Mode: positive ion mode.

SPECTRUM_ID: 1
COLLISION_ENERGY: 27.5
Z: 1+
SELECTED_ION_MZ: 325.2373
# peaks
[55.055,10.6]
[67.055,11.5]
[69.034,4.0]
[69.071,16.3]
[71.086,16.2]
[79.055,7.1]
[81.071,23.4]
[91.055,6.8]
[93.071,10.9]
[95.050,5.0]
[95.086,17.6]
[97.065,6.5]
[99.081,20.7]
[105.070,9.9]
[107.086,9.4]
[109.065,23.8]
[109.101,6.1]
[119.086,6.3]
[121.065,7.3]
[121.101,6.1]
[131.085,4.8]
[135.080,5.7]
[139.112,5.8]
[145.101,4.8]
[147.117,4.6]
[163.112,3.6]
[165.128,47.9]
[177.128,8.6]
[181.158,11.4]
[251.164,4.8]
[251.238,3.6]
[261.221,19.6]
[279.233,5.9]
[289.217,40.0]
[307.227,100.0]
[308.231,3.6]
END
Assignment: C19H33O4+; most likely C19H32O4 as [M+H]+. No structure assigned.
Peak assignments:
- 307.227: C19H31O3+ (H2O lost)
- 289.217: C19H29O2+ (2 H2O lost)
- 279.233: C18H31O2+ (CH2O2 lost)
- 261.221: C18H29O+ (CH2O2 + H2O lost)
- 251.164: C15H23O3+ (C4H10O lost)
- 181.158: C12H21O+
- 177.128: C12H17O+
- 165.128: C11H17O+
- 147.117: C11H15+
- 145.101: C11H13+
- 139.112: C9H15O+
- 135.080: C9H11O+
- 131.085: C10H11+
- 121.101: C9H13+
- 121.065: C8H9O+
- 119.086: C9H11+
- 109.101: C8H13+
- 109.065: C7H9O+
- 107.086: C8H11+
- 105.070: C8H9+
- 99.081: C6H11O+
- 97.065: C6H9O+
- 95.086: C7H11+
- 95.050: C6H7O+
- 93.071: C7H9+
- 91.055: C7H7+
- 81.071: C6H9+
- 79.055: C6H7+
- 71.086: C5H11+
- 69.071: C5H9+
- 69.034: C4H5O+
- 67.055: C5H7+
- 55.055: C4H7+

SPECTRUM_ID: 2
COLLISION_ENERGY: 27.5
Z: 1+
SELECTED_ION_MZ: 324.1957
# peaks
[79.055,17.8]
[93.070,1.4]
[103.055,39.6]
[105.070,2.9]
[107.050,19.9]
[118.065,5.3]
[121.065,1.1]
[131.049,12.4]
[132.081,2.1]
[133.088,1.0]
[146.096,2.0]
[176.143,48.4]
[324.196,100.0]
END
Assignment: The ion is C21H26NO2+.
Peak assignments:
- 324.196: C21H26NO2+ precursor
- 176.143: C12H18N+
- 146.096: C10H12N+
- 132.081: C9H10N+
- 131.049: C9H7O+
- 118.065: C8H8N+
- 107.050: C7H7O+
- 105.070: C8H9+
- 103.055: C8H7+
- 79.055: C6H7+

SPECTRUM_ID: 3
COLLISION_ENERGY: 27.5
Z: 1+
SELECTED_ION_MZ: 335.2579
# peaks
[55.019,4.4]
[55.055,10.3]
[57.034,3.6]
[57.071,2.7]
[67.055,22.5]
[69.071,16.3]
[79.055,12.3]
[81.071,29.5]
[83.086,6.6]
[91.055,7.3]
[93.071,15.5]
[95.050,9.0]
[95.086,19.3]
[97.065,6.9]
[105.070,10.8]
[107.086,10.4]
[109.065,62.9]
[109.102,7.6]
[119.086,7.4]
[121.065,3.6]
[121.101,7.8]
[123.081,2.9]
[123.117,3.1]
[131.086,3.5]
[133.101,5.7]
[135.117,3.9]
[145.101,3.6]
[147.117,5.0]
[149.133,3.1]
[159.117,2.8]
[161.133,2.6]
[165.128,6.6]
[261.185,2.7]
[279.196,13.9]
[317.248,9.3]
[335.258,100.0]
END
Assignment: The ion is C21H35O3+.
Peak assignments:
- 335.258: C21H35O3+ precursor
- 317.248: C21H33O2+ (H2O lost)
- 279.196: C17H27O3+ (C4H8 lost)
- 261.185: C17H25O2+ (C4H10O lost)
- 165.128: C11H17O+
- 161.133: C12H17+
- 159.117: C12H15+
- 149.133: C11H17+
- 147.117: C11H15+
- 145.101: C11H13+
- 135.117: C10H15+
- 133.101: C10H13+
- 131.086: C10H11+
- 123.117: C9H15+
- 123.081: C8H11O+
- 121.101: C9H13+
- 121.065: C8H9O+
- 119.086: C9H11+
- 109.102: C8H13+
- 109.065: C7H9O+
- 107.086: C8H11+
- 105.070: C8H9+
- 97.065: C6H9O+
- 95.086: C7H11+
- 95.050: C6H7O+
- 93.071: C7H9+
- 91.055: C7H7+
- 83.086: C6H11+
- 81.071: C6H9+
- 79.055: C6H7+
- 69.071: C5H9+
- 67.055: C5H7+
- 57.071: C4H9+
- 57.034: C3H5O+
- 55.055: C4H7+
- 55.019: C3H3O+

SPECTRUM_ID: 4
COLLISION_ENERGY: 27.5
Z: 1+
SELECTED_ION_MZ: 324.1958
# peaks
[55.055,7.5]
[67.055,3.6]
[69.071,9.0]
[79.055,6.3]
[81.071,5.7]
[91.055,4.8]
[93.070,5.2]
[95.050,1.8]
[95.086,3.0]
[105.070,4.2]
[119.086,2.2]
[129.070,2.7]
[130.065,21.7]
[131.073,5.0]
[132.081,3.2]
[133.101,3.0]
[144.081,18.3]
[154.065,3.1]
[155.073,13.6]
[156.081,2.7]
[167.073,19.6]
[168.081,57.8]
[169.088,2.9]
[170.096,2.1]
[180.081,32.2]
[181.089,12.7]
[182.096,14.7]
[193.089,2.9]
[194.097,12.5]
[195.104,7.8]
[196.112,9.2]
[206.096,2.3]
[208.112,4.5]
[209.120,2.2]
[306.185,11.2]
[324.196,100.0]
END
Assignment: The ion is C21H26NO2+.
Peak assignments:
- 324.196: C21H26NO2+ precursor
- 208.112: C15H14N+
- 196.112: C14H14N+
- 195.104: C14H13N+•
- 194.097: C14H12N+
- 182.096: C13H12N+
- 181.089: C13H11N+•
- 180.081: C13H10N+
- 168.081: C12H10N+
- 167.073: C12H9N+•
- 156.081: C11H10N+
- 155.073: C11H9N+•
- 154.065: C11H8N+
- 144.081: C10H10N+
- 133.101: C10H13+
- 132.081: C9H10N+
- 130.065: C9H8N+
- 129.070: C10H9+
- 105.070: C8H9+
- 95.086: C7H11+
- 93.070: C7H9+
- 91.055: C7H7+
- 81.071: C6H9+
- 79.055: C6H7+
- 69.071: C5H9+
- 67.055: C5H7+
- 55.055: C4H7+
Chance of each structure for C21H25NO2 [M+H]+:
- O=C(O)CCCCCCCC=CC=Cc1ccc2ccccc2n1 (in silico): 0.12
- none of these: 0.88

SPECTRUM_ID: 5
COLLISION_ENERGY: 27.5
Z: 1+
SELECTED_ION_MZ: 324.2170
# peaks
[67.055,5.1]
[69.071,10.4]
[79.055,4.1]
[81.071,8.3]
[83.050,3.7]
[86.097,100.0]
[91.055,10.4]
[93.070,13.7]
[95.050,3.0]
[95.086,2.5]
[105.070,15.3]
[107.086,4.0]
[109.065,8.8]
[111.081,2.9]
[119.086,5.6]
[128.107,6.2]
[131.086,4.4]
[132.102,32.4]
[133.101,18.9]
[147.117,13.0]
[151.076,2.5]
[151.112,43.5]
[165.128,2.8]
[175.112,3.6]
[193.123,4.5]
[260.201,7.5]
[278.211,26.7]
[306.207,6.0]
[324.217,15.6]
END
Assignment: C18H29NO4, seen as [M+H]+. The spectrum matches JA-L-Ile, CCC=CCC1C(=O)CCC1CC(=O)NC(C(=O)O)C(C)CC (MSI level 2). Isomers are not excluded. (Carboxylic acids and derivatives).
Peak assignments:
- 324.217: C18H30NO4+ precursor
- 306.207: C18H28NO3+ (H2O lost)
- 278.211: C17H28NO2+ (CH2O2 lost)
- 260.201: C17H26NO+ (CH2O2 + H2O lost)
- 193.123: C12H17O2+
- 175.112: C12H15O+
- 165.128: C11H17O+
- 151.112: C10H15O+
- 147.117: C11H15+
- 133.101: C10H13+
- 132.102: C6H14NO2+
- 131.086: C10H11+
- 128.107: C7H14NO+
- 119.086: C9H11+
- 111.081: C7H11O+
- 109.065: C7H9O+
- 107.086: C8H11+
- 105.070: C8H9+
- 95.086: C7H11+
- 95.050: C6H7O+
- 93.070: C7H9+
- 91.055: C7H7+
- 86.097: C5H12N+
- 83.050: C5H7O+
- 81.071: C6H9+
- 79.055: C6H7+
- 69.071: C5H9+
- 67.055: C5H7+

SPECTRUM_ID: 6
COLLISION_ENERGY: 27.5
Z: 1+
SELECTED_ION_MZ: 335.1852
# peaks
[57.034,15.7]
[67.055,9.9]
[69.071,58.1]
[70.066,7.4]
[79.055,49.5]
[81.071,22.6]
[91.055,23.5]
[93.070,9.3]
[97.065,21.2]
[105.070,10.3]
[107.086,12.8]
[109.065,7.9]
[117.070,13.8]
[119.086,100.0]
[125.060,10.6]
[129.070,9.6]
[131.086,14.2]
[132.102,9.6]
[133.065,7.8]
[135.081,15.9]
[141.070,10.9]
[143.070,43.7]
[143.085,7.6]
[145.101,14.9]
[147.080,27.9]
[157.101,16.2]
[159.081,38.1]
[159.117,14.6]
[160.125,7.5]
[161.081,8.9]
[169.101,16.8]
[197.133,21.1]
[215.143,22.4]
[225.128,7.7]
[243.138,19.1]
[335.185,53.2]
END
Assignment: The ion is C19H27O5+.
Peak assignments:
- 335.185: C19H27O5+ precursor
- 243.138: C16H19O2+ (C3H8O3 lost)
- 225.128: C16H17O+
- 215.143: C15H19O+
- 197.133: C15H17+
- 169.101: C13H13+
- 161.081: C7H13O4+
- 159.117: C12H15+
- 159.081: C11H11O+
- 157.101: C12H13+
- 147.080: C10H11O+
- 145.101: C11H13+
- 143.085: C11H11+
- 143.070: C7H11O3+
- 141.070: C11H9+
- 135.081: C9H11O+
- 133.065: C9H9O+
- 131.086: C10H11+
- 129.070: C10H9+
- 125.060: C7H9O2+
- 119.086: C9H11+
- 117.070: C9H9+
- 109.065: C7H9O+
- 107.086: C8H11+
- 105.070: C8H9+
- 97.065: C6H9O+
- 93.070: C7H9+
- 91.055: C7H7+
- 81.071: C6H9+
- 79.055: C6H7+
- 69.071: C5H9+
- 67.055: C5H7+
- 57.034: C3H5O+

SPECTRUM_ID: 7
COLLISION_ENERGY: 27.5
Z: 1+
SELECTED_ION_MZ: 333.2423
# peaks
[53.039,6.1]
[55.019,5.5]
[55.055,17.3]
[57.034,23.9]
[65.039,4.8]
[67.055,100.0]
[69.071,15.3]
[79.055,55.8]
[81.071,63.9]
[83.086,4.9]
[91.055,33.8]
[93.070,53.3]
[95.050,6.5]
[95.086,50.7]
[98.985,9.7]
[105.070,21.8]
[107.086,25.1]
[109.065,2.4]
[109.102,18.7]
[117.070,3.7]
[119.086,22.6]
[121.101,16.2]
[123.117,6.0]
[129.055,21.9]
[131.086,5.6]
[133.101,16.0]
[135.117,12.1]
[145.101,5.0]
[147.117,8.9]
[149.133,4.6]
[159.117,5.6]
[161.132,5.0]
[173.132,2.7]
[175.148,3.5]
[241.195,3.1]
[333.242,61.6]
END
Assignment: The ion is C21H33O3+.
Peak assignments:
- 333.242: C21H33O3+ precursor
- 161.132: C12H17+
- 159.117: C12H15+
- 149.133: C11H17+
- 147.117: C11H15+
- 145.101: C11H13+
- 135.117: C10H15+
- 133.101: C10H13+
- 131.086: C10H11+
- 129.055: C6H9O3+
- 123.117: C9H15+
- 121.101: C9H13+
- 119.086: C9H11+
- 109.102: C8H13+
- 107.086: C8H11+
- 105.070: C8H9+
- 95.086: C7H11+
- 95.050: C6H7O+
- 93.070: C7H9+
- 91.055: C7H7+
- 83.086: C6H11+
- 81.071: C6H9+
- 79.055: C6H7+
- 69.071: C5H9+
- 67.055: C5H7+
- 65.039: C5H5+
- 57.034: C3H5O+
- 55.055: C4H7+
- 55.019: C3H3O+
- 53.039: C4H5+

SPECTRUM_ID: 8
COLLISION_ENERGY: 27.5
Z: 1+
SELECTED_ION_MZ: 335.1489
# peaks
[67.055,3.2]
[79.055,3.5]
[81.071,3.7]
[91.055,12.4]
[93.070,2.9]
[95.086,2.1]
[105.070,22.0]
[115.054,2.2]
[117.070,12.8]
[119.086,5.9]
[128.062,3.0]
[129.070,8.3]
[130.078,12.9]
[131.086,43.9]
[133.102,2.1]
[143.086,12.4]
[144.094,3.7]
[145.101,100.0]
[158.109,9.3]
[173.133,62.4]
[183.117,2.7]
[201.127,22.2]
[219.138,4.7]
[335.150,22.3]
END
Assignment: The ion is C18H23O6+.
Peak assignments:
- 335.150: C18H23O6+ precursor
- 219.138: C14H19O2+
- 201.127: C14H17O+
- 173.133: C13H17+
- 145.101: C11H13+
- 143.086: C11H11+
- 131.086: C10H11+
- 130.078: C10H10+•
- 129.070: C10H9+
- 119.086: C9H11+
- 117.070: C9H9+
- 105.070: C8H9+
- 91.055: C7H7+

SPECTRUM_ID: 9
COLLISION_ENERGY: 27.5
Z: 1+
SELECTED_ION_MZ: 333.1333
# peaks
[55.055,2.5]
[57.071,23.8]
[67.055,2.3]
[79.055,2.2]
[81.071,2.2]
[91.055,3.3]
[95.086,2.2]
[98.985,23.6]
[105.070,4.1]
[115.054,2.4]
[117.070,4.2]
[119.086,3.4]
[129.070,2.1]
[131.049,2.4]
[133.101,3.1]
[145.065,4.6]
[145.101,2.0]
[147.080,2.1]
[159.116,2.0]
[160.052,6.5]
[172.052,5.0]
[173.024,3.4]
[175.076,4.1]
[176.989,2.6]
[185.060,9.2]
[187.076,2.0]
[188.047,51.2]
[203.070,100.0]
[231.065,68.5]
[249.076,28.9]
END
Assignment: C18H21O6+; most likely C18H20O6 as [M+H]+. No structure assigned.
Peak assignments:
- 249.076: C13H13O5+ (C5H8O lost)
- 231.065: C13H11O4+
- 203.070: C12H11O3+
- 188.047: C11H8O3+•
- 185.060: C12H9O2+
- 175.076: C11H11O2+
- 145.065: C10H9O+
- 117.070: C9H9+
- 105.070: C8H9+
- 57.071: C4H9+

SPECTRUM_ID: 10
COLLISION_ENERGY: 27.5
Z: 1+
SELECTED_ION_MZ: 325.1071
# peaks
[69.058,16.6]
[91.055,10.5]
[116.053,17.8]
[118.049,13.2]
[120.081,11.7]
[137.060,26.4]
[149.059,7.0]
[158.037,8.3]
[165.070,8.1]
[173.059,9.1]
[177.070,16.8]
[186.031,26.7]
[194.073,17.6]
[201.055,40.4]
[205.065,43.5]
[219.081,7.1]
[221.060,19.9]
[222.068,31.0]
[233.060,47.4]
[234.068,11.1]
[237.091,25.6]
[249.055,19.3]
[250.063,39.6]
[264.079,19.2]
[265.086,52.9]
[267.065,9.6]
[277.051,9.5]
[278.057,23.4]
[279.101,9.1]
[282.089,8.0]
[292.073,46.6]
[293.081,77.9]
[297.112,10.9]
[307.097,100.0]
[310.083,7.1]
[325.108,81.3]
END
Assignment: Formula only (level 4): ion C19H17O5+; adduct uncertain.
Peak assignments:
- 325.108: C19H17O5+ precursor
- 307.097: C19H15O4+ (H2O lost)
- 297.112: C18H17O4+ (CO lost)
- 293.081: C18H13O4+ (CH4O lost)
- 292.073: C18H12O4+•
- 279.101: C18H15O3+ (CH2O2 lost)
- 278.057: C17H10O4+•
- 277.051: C17H9O4+ (C2H8O lost)
- 267.065: C16H11O4+ (C3H6O lost)
- 265.086: C17H13O3+ (C2H4O2 lost)
- 264.079: C17H12O3+•
- 250.063: C16H10O3+•
- 249.055: C16H9O3+ (C3H8O2 lost)
- 237.091: C16H13O2+ (C3H4O3 lost)
- 234.068: C16H10O2+•
- 233.060: C16H9O2+ (C3H8O3 lost)
- 222.068: C15H10O2+•
- 221.060: C15H9O2+
- 219.081: C16H11O+
- 205.065: C15H9O+
- 201.055: C12H9O3+
- 194.073: C14H10O+•
- 186.031: C11H6O3+•
- 177.070: C14H9+
- 173.059: C11H9O2+
- 165.070: C13H9+
- 149.059: C9H9O2+
- 137.060: C8H9O2+
- 91.055: C7H7+

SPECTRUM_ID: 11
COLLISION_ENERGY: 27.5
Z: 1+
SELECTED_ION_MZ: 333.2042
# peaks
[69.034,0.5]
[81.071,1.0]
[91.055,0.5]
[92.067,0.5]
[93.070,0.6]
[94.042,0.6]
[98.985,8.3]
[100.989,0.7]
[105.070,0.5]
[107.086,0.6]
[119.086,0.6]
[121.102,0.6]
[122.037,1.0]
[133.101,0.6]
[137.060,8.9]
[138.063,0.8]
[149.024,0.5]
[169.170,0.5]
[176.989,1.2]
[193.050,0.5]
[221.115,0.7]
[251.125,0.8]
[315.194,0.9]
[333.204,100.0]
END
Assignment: C18H30NaO4+; most likely C18H30O4 as [M+Na]+. No structure assigned.
Peak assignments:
- 333.204: C18H30NaO4+ precursor
- 315.194: C18H28NaO3+ (H2O lost)
- 251.125: C12H20NaO4+ (C6H10 lost)
- 221.115: C11H18NaO3+
- 137.060: C8H9O2+
- 133.101: C10H13+
- 122.037: C7H6O2+•
- 121.102: C9H13+
- 119.086: C9H11+
- 107.086: C8H11+
- 105.070: C8H9+
- 93.070: C7H9+
- 91.055: C7H7+
- 81.071: C6H9+
- 69.034: C4H5O+

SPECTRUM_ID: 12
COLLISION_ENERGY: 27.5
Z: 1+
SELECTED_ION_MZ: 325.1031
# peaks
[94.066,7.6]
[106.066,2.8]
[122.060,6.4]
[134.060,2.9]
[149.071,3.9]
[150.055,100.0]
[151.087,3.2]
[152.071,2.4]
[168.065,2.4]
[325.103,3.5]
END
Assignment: The ion is C14H17N2O7+.
Peak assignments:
- 325.103: C14H17N2O7+ precursor
- 150.055: C8H8NO2+
- 122.060: C7H8NO+
- 94.066: C6H8N+

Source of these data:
Species named by the depositors: Raphanus sativus
Acquired on: Q Exactive
Title: Reference metabolome of Raphanus sativus, several tissues, redundant spectra removed
